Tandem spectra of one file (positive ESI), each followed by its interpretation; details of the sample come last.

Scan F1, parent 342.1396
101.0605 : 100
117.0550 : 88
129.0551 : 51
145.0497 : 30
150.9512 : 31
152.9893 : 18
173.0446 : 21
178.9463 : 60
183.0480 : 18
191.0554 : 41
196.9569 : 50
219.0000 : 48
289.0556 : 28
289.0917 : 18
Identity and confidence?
Likely formula C12H20O10 ([M+NH4]+, ion C12H24NO10+). (p = 0.95). It comes off at 1.6 min.
Peak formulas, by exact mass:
- 289.0917 = C12H17O8+ (2 H2O + NH3 lost)
- 191.0554 = C7H11O6+
- 173.0446 = C7H9O5+
- 145.0497 = C6H9O4+
- 129.0551 = C6H9O3+
- 117.0550 = C5H9O3+
- 101.0605 = C5H9O2+

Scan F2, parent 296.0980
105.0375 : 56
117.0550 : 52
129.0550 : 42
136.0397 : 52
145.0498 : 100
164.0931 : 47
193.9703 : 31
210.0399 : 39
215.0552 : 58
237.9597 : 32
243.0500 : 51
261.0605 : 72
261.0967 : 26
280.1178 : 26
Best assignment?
The ion is C10H18NO9+. (p = 0.95). It comes off at 1.7 min.
Peak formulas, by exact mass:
- 261.0605 = C10H13O8+ (H2O + NH3 lost)
- 243.0500 = C10H11O7+ (2 H2O + NH3 lost)
- 215.0552 = C9H11O6+ (CH7NO3 lost)
- 210.0399 = C9H8NO5+ (CH10O4 lost)
- 193.9703 = C4H2O9+•
- 164.0931 = C6H14NO4+
- 145.0498 = C6H9O4+
- 129.0550 = C6H9O3+
- 117.0550 = C5H9O3+

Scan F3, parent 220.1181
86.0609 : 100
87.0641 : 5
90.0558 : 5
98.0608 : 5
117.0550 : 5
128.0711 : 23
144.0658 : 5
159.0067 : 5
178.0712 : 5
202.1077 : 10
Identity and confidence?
Likely formula C9H17NO5 ([M+H]+, ion C9H18NO5+). Likely class: Carboxylic acids and derivatives. (p = 0.99). It comes off at 1.7 min.
Peak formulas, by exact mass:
- 202.1077 = C9H16NO4+ (H2O lost)
- 178.0712 = C6H12NO5+ (C3H6 lost)
- 144.0658 = C6H10NO3+ (C3H8O2 lost)
- 128.0711 = C6H10NO2+ (C3H8O3 lost)
- 117.0550 = C5H9O3+
- 98.0608 = C5H8NO+
- 90.0558 = C3H8NO2+
- 86.0609 = C4H8NO+

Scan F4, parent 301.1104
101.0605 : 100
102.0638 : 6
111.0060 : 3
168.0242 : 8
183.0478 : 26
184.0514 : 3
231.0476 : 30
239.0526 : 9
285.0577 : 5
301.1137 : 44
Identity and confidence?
Not annotated. It comes off at 1.8 min.

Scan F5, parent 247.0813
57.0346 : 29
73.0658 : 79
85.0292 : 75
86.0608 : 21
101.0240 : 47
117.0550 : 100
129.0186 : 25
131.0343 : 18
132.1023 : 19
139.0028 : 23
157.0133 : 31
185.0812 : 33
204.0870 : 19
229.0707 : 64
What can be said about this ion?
Ion C10H15O7+; neutral C10H14O7, RDBE 4; structure open. It comes off at 1.9 min.
Peak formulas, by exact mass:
- 229.0707 = C10H13O6+ (H2O lost)
- 185.0812 = C9H13O4+ (CH2O3 lost)
- 157.0133 = C6H5O5+ (C4H10O2 lost)
- 131.0343 = C5H7O4+
- 129.0186 = C5H5O4+
- 117.0550 = C5H9O3+
- 101.0240 = C4H5O3+
- 85.0292 = C4H5O2+
- 73.0658 = C4H9O+
- 57.0346 = C3H5O+

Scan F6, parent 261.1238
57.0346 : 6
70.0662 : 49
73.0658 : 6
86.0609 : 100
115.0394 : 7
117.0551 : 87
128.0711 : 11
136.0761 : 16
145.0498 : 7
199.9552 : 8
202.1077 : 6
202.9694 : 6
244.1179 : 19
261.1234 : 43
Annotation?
[M+H]+ of C14H16N2O3: cyclo(tyrosyl-prolyl), O=C1NC(Cc2ccc(O)cc2)C(=O)N2CCCC12, or an isomer much like it. (p = 0.93). It comes off at 2.2 min.
Candidates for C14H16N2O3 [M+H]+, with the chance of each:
- 0.13 cyclo(tyrosyl-prolyl), O=C1NC(Cc2ccc(O)cc2)C(=O)N2CCCC12
- 0.87 other
Peak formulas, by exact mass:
- 261.1234 = precursor
- 136.0761 = C8H10NO+
- 128.0711 = C6H10NO2+
- 117.0551 = C5H9O3+
- 115.0394 = C5H7O3+
- 86.0609 = C4H8NO+
- 73.0658 = C4H9O+
- 70.0662 = C4H8N+
- 57.0346 = C3H5O+

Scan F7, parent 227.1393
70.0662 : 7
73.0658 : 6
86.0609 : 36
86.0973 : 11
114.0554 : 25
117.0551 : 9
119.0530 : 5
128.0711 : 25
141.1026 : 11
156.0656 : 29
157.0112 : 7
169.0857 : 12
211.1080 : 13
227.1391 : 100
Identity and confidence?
Likely formula C11H18N2O3 ([M+H]+, ion C11H19N2O3+). Likely class: Carboxylic acids and derivatives. (p = 0.94). It comes off at 2.2 min.
Peak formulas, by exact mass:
- 227.1391 = precursor
- 211.1080 = C10H15N2O3+ (CH4 lost)
- 169.0857 = C9H13O3+ (C2H6N2 lost)
- 156.0656 = C7H10NO3+ (C4H9N lost)
- 141.1026 = C7H13N2O+ (C4H6O2 lost)
- 128.0711 = C6H10NO2+ (C5H9NO lost)
- 117.0551 = C5H9O3+
- 114.0554 = C5H8NO2+
- 86.0973 = C5H12N+
- 86.0609 = C4H8NO+
- 73.0658 = C4H9O+
- 70.0662 = C4H8N+

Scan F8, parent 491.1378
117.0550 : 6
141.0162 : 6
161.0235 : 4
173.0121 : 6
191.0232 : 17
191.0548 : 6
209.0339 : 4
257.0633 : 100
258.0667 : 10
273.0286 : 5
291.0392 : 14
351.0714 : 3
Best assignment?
Unknown. It comes off at 2.2 min.

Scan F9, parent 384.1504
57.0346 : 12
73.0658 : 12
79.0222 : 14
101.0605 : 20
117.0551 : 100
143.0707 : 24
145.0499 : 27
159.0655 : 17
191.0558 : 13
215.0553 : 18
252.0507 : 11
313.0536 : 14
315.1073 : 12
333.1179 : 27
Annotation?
Likely formula C14H22O11 ([M+NH4]+, ion C14H26NO11+). (p = 0.92). It comes off at 2.3 min.
Peak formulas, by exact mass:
- 252.0507 = C11H10NO6+
- 191.0558 = C7H11O6+
- 159.0655 = C7H11O4+
- 145.0499 = C6H9O4+
- 117.0551 = C5H9O3+
- 101.0605 = C5H9O2+
- 73.0658 = C4H9O+
- 57.0346 = C3H5O+

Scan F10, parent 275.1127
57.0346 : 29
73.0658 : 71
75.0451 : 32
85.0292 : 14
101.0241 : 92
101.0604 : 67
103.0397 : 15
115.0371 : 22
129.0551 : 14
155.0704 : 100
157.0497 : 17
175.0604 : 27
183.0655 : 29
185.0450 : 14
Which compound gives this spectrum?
The ion is C12H19O7+. (p = 0.92). It comes off at 2.3 min.
Peak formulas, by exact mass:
- 185.0450 = C8H9O5+ (C4H10O2 lost)
- 183.0655 = C9H11O4+ (C3H8O3 lost)
- 175.0604 = C7H11O5+
- 157.0497 = C7H9O4+
- 155.0704 = C8H11O3+
- 129.0551 = C6H9O3+
- 103.0397 = C4H7O3+
- 101.0604 = C5H9O2+
- 101.0241 = C4H5O3+
- 85.0292 = C4H5O2+
- 75.0451 = C3H7O2+
- 73.0658 = C4H9O+
- 57.0346 = C3H5O+

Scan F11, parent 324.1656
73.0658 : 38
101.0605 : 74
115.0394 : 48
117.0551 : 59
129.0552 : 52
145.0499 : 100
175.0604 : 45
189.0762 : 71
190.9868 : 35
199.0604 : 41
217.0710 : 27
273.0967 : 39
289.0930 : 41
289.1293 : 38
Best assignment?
Likely formula C13H22O8 ([M+NH4]+, ion C13H26NO8+). (p = 0.90). It comes off at 2.3 min.
Peak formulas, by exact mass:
- 289.1293 = C13H21O7+ (H2O + NH3 lost)
- 189.0762 = C8H13O5+
- 175.0604 = C7H11O5+
- 145.0499 = C6H9O4+
- 129.0552 = C6H9O3+
- 117.0551 = C5H9O3+
- 115.0394 = C5H7O3+
- 101.0605 = C5H9O2+
- 73.0658 = C4H9O+

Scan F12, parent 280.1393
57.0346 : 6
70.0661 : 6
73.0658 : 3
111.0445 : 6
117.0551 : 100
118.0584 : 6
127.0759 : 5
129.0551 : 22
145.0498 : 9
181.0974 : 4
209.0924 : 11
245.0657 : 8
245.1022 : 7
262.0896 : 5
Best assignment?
Likely formula C11H18O7 ([M+NH4]+, ion C11H22NO7+). (p = 0.92). It comes off at 2.4 min.
Peak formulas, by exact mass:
- 245.1022 = C11H17O6+ (H2O + NH3 lost)
- 145.0498 = C6H9O4+
- 129.0551 = C6H9O3+
- 127.0759 = C7H11O2+
- 117.0551 = C5H9O3+
- 111.0445 = C6H7O2+
- 57.0346 = C3H5O+

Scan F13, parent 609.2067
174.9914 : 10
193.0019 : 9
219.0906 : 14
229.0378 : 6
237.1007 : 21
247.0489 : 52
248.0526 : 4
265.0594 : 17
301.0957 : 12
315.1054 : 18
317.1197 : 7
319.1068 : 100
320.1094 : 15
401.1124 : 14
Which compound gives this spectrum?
No confident match or formula. It comes off at 2.4 min.

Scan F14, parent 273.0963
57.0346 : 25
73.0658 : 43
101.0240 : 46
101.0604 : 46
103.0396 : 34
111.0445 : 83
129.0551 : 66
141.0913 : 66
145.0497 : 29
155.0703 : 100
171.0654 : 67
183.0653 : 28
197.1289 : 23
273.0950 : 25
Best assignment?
Tentative composition C12H17O7+. Another ion of the same compound would help confirm this. (p = 0.77). It comes off at 2.5 min.
Peak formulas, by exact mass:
- 273.0950 = precursor
- 183.0653 = C9H11O4+ (C3H6O3 lost)
- 171.0654 = C8H11O4+
- 155.0703 = C8H11O3+
- 145.0497 = C6H9O4+
- 141.0913 = C8H13O2+
- 129.0551 = C6H9O3+
- 111.0445 = C6H7O2+
- 103.0396 = C4H7O3+
- 101.0604 = C5H9O2+
- 101.0240 = C4H5O3+
- 73.0658 = C4H9O+
- 57.0346 = C3H5O+

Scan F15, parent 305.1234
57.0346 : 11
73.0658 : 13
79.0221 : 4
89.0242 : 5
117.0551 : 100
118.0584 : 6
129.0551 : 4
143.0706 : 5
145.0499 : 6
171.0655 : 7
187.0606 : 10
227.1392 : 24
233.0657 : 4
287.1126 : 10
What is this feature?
Precursor ion composition C13H21O8+; no structure assigned. It comes off at 2.5 min.
Peak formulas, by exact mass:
- 287.1126 = C13H19O7+ (H2O lost)
- 233.0657 = C9H13O7+ (C4H8O lost)
- 187.0606 = C8H11O5+
- 171.0655 = C8H11O4+
- 145.0499 = C6H9O4+
- 117.0551 = C5H9O3+
- 89.0242 = C3H5O3+
- 73.0658 = C4H9O+
- 57.0346 = C3H5O+

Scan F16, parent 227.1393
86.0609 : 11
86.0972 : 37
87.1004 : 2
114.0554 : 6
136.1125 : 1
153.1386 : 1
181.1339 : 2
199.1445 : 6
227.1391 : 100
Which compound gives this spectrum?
The ion is C11H19N2O3+. Likely class: Carboxylic acids and derivatives. (p = 1.00). It comes off at 2.6 min.
Peak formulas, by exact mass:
- 227.1391 = precursor
- 199.1445 = C10H19N2O2+ (CO lost)
- 181.1339 = C10H17N2O+ (CH2O2 lost)
- 114.0554 = C5H8NO2+
- 86.0972 = C5H12N+
- 86.0609 = C4H8NO+

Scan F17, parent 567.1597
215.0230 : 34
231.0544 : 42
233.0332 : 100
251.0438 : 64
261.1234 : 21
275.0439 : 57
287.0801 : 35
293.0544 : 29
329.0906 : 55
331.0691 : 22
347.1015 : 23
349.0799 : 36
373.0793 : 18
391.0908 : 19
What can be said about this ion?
No annotation. It comes off at 2.6 min.

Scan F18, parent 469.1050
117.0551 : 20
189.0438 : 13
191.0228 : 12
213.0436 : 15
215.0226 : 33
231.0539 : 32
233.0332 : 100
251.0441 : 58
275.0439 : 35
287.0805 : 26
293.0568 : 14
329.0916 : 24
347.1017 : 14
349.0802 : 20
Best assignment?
Unknown. It comes off at 2.6 min.

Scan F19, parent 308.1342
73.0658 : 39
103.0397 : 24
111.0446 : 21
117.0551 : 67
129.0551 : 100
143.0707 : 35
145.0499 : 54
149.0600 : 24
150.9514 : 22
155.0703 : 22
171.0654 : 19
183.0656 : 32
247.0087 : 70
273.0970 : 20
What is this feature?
Likely formula C12H18O8 ([M+NH4]+, ion C12H22NO8+). (p = 0.97). It comes off at 2.6 min.
Peak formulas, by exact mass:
- 273.0970 = C12H17O7+ (H2O + NH3 lost)
- 183.0656 = C9H11O4+
- 171.0654 = C8H11O4+
- 155.0703 = C8H11O3+
- 149.0600 = C9H9O2+
- 145.0499 = C6H9O4+
- 129.0551 = C6H9O3+
- 117.0551 = C5H9O3+
- 111.0446 = C6H7O2+
- 103.0397 = C4H7O3+
- 73.0658 = C4H9O+

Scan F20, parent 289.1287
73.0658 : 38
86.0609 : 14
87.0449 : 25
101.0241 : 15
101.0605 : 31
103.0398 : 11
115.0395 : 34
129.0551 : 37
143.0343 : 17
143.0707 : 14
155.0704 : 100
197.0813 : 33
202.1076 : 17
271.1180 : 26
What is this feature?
Tentative composition C13H21O7+. (p = 0.75). It comes off at 2.8 min.
Peak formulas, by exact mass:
- 271.1180 = C13H19O6+ (H2O lost)
- 197.0813 = C10H13O4+ (C3H8O3 lost)
- 155.0704 = C8H11O3+
- 143.0343 = C6H7O4+
- 129.0551 = C6H9O3+
- 115.0395 = C5H7O3+
- 103.0398 = C4H7O3+
- 101.0605 = C5H9O2+
- 101.0241 = C4H5O3+
- 87.0449 = C4H7O2+
- 73.0658 = C4H9O+

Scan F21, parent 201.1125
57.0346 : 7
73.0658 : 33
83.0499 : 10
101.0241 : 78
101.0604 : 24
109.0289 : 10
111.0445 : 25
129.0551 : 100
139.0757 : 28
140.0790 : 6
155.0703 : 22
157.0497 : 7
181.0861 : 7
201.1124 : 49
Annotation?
The ion is C10H17O4+. (p = 0.97). It comes off at 2.8 min.
Candidates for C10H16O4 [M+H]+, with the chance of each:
- 0.10 1,6-dioxacyclododecane-7,12-dione, O=C1CCCCC(=O)OCCCCO1
- 0.90 other
Peak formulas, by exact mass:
- 201.1124 = precursor
- 157.0497 = C7H9O4+ (C3H8 lost)
- 155.0703 = C8H11O3+ (C2H6O lost)
- 139.0757 = C8H11O2+ (C2H6O2 lost)
- 129.0551 = C6H9O3+ (C4H8O lost)
- 111.0445 = C6H7O2+ (C4H10O2 lost)
- 109.0289 = C6H5O2+ (C4H12O2 lost)
- 101.0604 = C5H9O2+
- 101.0241 = C4H5O3+
- 83.0499 = C5H7O+
- 73.0658 = C4H9O+
- 57.0346 = C3H5O+

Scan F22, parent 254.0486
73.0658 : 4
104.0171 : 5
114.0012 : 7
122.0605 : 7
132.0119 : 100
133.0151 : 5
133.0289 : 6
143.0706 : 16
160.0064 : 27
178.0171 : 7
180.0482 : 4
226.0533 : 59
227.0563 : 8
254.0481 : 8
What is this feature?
Tentative composition C11H12NO4S+. (p = 0.56). It comes off at 2.8 min.
Peak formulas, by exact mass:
- 254.0481 = precursor
- 226.0533 = C10H12NO3S+ (CO lost)
- 180.0482 = C9H10NOS+ (C2H2O3 lost)
- 178.0171 = C5H8NO4S+ (C6H4 lost)
- 160.0064 = C5H6NO3S+ (C6H6O lost)
- 133.0289 = C8H5O2+
- 132.0119 = C4H6NO2S+
- 122.0605 = C7H8NO+
- 114.0012 = C4H4NOS+
- 104.0171 = C3H6NOS+

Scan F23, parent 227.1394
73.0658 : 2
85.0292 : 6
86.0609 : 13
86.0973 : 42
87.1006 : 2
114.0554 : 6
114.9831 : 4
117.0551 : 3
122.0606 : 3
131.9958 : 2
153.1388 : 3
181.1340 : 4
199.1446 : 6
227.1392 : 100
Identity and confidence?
Likely formula C11H18N2O3 ([M+H]+, ion C11H19N2O3+). Likely class: Carboxylic acids and derivatives. (p = 0.97). It comes off at 2.9 min.
Candidates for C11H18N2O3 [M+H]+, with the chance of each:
- 0.06 CCC(C)C1NC(=O)C2C(O)CCN2C1=O
- 0.04 CC(C)CC1NC(=O)C2C(O)CCN2C1=O
- 0.90 other
Peak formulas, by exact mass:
- 227.1392 = precursor
- 199.1446 = C10H19N2O2+ (CO lost)
- 181.1340 = C10H17N2O+ (CH2O2 lost)
- 153.1388 = C9H17N2+ (C2H2O3 lost)
- 122.0606 = C7H8NO+
- 117.0551 = C5H9O3+
- 114.0554 = C5H8NO2+
- 86.0973 = C5H12N+
- 86.0609 = C4H8NO+
- 85.0292 = C4H5O2+
- 73.0658 = C4H9O+

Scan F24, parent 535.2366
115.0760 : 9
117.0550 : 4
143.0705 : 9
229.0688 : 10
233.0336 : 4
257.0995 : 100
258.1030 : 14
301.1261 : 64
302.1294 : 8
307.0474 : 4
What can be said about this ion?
No annotation. It comes off at 3.0 min.

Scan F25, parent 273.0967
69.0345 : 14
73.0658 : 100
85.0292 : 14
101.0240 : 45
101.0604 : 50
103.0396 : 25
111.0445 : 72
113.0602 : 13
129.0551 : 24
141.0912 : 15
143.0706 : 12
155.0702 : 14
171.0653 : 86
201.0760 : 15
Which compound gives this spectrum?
The ion is C12H17O7+. (p = 0.99). It comes off at 3.0 min.
Peak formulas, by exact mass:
- 201.0760 = C9H13O5+ (C3H4O2 lost)
- 171.0653 = C8H11O4+
- 155.0702 = C8H11O3+
- 141.0912 = C8H13O2+
- 129.0551 = C6H9O3+
- 113.0602 = C6H9O2+
- 111.0445 = C6H7O2+
- 103.0396 = C4H7O3+
- 101.0604 = C5H9O2+
- 101.0240 = C4H5O3+
- 85.0292 = C4H5O2+
- 73.0658 = C4H9O+
- 69.0345 = C4H5O+

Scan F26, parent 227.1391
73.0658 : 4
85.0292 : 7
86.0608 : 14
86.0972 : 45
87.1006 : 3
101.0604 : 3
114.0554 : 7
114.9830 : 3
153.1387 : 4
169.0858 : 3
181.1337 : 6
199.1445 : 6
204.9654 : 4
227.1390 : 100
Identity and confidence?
The ion is C11H19N2O3+. Likely class: Carboxylic acids and derivatives. (p = 1.00). It comes off at 3.1 min.
Peak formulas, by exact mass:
- 227.1390 = precursor
- 199.1445 = C10H19N2O2+ (CO lost)
- 181.1337 = C10H17N2O+ (CH2O2 lost)
- 169.0858 = C9H13O3+ (C2H6N2 lost)
- 153.1387 = C9H17N2+ (C2H2O3 lost)
- 114.0554 = C5H8NO2+
- 101.0604 = C5H9O2+
- 86.0972 = C5H12N+
- 86.0608 = C4H8NO+
- 85.0292 = C4H5O2+
- 73.0658 = C4H9O+

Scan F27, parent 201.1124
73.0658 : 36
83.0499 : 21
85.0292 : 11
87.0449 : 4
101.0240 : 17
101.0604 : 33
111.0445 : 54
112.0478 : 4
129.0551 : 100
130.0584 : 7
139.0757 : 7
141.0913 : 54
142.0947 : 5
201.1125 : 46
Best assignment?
The ion is C10H17O4+. (p = 0.97). It comes off at 3.2 min.
Peak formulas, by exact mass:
- 201.1125 = precursor
- 141.0913 = C8H13O2+ (C2H4O2 lost)
- 139.0757 = C8H11O2+ (C2H6O2 lost)
- 129.0551 = C6H9O3+ (C4H8O lost)
- 111.0445 = C6H7O2+ (C4H10O2 lost)
- 101.0604 = C5H9O2+
- 101.0240 = C4H5O3+
- 87.0449 = C4H7O2+
- 85.0292 = C4H5O2+
- 83.0499 = C5H7O+
- 73.0658 = C4H9O+

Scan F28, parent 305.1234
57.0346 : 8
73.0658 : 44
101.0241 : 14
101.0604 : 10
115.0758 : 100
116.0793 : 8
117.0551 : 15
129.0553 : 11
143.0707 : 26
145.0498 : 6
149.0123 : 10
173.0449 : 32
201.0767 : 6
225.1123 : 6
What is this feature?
Tentative composition C13H21O8+. Another ion of the same compound would help confirm this. (p = 0.73). It comes off at 3.2 min.
Peak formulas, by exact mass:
- 225.1123 = C12H17O4+ (CH4O4 lost)
- 201.0767 = C9H13O5+
- 173.0449 = C7H9O5+
- 145.0498 = C6H9O4+
- 129.0553 = C6H9O3+
- 117.0551 = C5H9O3+
- 115.0758 = C6H11O2+
- 101.0604 = C5H9O2+
- 101.0241 = C4H5O3+
- 73.0658 = C4H9O+
- 57.0346 = C3H5O+

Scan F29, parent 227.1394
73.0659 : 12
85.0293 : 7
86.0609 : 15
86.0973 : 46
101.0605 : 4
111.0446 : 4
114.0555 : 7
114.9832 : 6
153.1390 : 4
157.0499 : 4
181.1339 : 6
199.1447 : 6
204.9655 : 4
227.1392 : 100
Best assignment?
Likely formula C11H18N2O3 ([M+H]+, ion C11H19N2O3+). Likely class: Carboxylic acids and derivatives. (p = 0.96). It comes off at 3.3 min.
Candidates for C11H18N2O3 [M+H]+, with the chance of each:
- 0.06 CCC(C)C1NC(=O)C2C(O)CCN2C1=O
- 0.04 CC(C)CC1NC(=O)C2C(O)CCN2C1=O
- 0.90 other
Peak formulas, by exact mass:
- 227.1392 = precursor
- 199.1447 = C10H19N2O2+ (CO lost)
- 181.1339 = C10H17N2O+ (CH2O2 lost)
- 153.1390 = C9H17N2+ (C2H2O3 lost)
- 114.0555 = C5H8NO2+
- 111.0446 = C6H7O2+
- 101.0605 = C5H9O2+
- 86.0973 = C5H12N+
- 86.0609 = C4H8NO+
- 85.0293 = C4H5O2+
- 73.0659 = C4H9O+

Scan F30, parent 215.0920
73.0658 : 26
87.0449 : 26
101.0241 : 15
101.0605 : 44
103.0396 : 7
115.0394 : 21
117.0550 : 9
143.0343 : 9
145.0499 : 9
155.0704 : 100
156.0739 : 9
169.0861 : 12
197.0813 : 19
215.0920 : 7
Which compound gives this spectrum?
Tentative composition C10H15O5+. (p = 0.88). It comes off at 3.3 min.
Peak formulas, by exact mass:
- 215.0920 = precursor
- 197.0813 = C10H13O4+ (H2O lost)
- 169.0861 = C9H13O3+ (CH2O2 lost)
- 155.0704 = C8H11O3+ (C2H4O2 lost)
- 145.0499 = C6H9O4+ (C4H6O lost)
- 143.0343 = C6H7O4+ (C4H8O lost)
- 117.0550 = C5H9O3+ (C5H6O2 lost)
- 115.0394 = C5H7O3+
- 103.0396 = C4H7O3+
- 101.0605 = C5H9O2+
- 101.0241 = C4H5O3+
- 87.0449 = C4H7O2+
- 73.0658 = C4H9O+

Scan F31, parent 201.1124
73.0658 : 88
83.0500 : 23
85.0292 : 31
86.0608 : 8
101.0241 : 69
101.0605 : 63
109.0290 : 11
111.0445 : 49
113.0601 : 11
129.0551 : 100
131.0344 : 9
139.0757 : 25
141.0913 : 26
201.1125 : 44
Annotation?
The ion is C10H17O4+. (p = 0.97). It comes off at 3.3 min.
Peak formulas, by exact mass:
- 201.1125 = precursor
- 141.0913 = C8H13O2+ (C2H4O2 lost)
- 139.0757 = C8H11O2+ (C2H6O2 lost)
- 131.0344 = C5H7O4+ (C5H10 lost)
- 129.0551 = C6H9O3+ (C4H8O lost)
- 113.0601 = C6H9O2+ (C4H8O2 lost)
- 111.0445 = C6H7O2+ (C4H10O2 lost)
- 109.0290 = C6H5O2+ (C4H12O2 lost)
- 101.0605 = C5H9O2+
- 101.0241 = C4H5O3+
- 85.0292 = C4H5O2+
- 83.0500 = C5H7O+
- 73.0658 = C4H9O+

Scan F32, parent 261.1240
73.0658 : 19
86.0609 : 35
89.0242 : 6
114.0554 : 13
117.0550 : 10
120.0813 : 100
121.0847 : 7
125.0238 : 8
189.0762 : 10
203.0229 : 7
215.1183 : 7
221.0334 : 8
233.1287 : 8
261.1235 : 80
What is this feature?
Likely formula C14H16N2O3 ([M+H]+, ion C14H17N2O3+). Likely class: Carboxylic acids and derivatives. (p = 0.97). It comes off at 3.4 min.
Candidates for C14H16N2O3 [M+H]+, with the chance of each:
- 0.21 cyclo(Phe-4-Hyp), O=C1C(Cc2ccccc2)N=C(O)C2CC(O)CN12
- 0.16 cyclo(-L-Phe-D-6-Hyp), O=C1C(Cc2ccccc2)N=C(O)C2(O)CCCN12
- 0.63 other
Peak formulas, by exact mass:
- 261.1235 = precursor
- 233.1287 = C13H17N2O2+ (CO lost)
- 215.1183 = C13H15N2O+ (CH2O2 lost)
- 125.0238 = C6H5O3+
- 120.0813 = C8H10N+
- 117.0550 = C5H9O3+
- 114.0554 = C5H8NO2+
- 89.0242 = C3H5O3+
- 86.0609 = C4H8NO+
- 73.0658 = C4H9O+

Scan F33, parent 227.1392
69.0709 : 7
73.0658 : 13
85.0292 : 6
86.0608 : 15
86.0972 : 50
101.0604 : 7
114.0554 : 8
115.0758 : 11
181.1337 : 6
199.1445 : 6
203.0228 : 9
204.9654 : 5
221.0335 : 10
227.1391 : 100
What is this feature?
Likely formula C11H18N2O3 ([M+H]+, ion C11H19N2O3+). Likely class: Carboxylic acids and derivatives. (p = 0.93). It comes off at 3.5 min.
Candidates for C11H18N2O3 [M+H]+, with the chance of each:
- 0.06 CCC(C)C1NC(=O)C2C(O)CCN2C1=O
- 0.04 CC(C)CC1NC(=O)C2C(O)CCN2C1=O
- 0.90 other
Peak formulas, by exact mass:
- 227.1391 = precursor
- 199.1445 = C10H19N2O2+ (CO lost)
- 181.1337 = C10H17N2O+ (CH2O2 lost)
- 115.0758 = C6H11O2+
- 114.0554 = C5H8NO2+
- 101.0604 = C5H9O2+
- 86.0972 = C5H12N+
- 86.0608 = C4H8NO+
- 85.0292 = C4H5O2+
- 73.0658 = C4H9O+
- 69.0709 = C5H9+

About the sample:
Sample origin: Fusarium fujikuroi
Acquired on: Q Exactive
This injection: material: culture extract; medium: high-nitrogen ICI medium (60 mM NH4NO3); treatment: conditioned medium of R. solanacearum ΔrmyA mutant (no ralsolamycin)
Study: Fusarium
Accession: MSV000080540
